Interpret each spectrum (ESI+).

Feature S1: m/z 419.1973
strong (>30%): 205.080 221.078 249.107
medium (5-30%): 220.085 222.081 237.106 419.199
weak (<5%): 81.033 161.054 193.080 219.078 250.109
No annotation. It comes off at 2.3 min.

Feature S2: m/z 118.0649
strong (>30%): 91.054 [C7H7+ (loss of HCN)] 95.049 118.065 [C8H8N+ (precursor)]
medium (5-30%): 53.039 [C4H5+ (loss of C4H3N)] 72.081 105.045
weak (<5%): 57.070 58.065 77.038 96.052 115.054
Ion formula C8H8N+; adduct and structure open. It comes off at 2.3 min.

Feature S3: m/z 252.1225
strong (>30%): 146.096 [C10H12N+ (loss of C3H6O4)] 192.101 [C11H14NO2+ (loss of C2H4O2)] 206.117 [C12H16NO2+ (loss of CH2O2)]
medium (5-30%): 120.081 [C8H10N+ (loss of C5H8O4)] 121.065 [C8H9O+ (loss of C5H9NO3)] 189.054 [C11H9O3+ (loss of C2H9NO)] 193.105 207.121 233.080 252.122 [C13H18NO4+ (precursor)]
weak (<5%): 119.073 131.049 147.099
Likely formula C13H17NO4 ([M+H]+, ion C13H18NO4+). Class: Carboxylic acids and derivatives. It comes off at 2.3 min.
Chance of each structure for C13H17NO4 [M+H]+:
COC(=O)C(C)NC(Cc1ccccc1)C(=O)O (in silico) (10%)
1-methyl hydrogen 3-phenyl-2(s),2'(s)-iminodipropionate, COC(=O)C(Cc1ccccc1)NC(C)C(=O)O (8%)
CC(CC(=O)O)NC(Cc1ccccc1)C(=O)O (in silico) (4%)
not listed (78%)

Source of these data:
Organism: Alternaria
Instrument: Q Exactive
Method: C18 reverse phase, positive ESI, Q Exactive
Material: fungal culture extract
Time: 3 weeks
Extract: ethyl acetate
Study: Chemical and Genetic Fungal Diversity
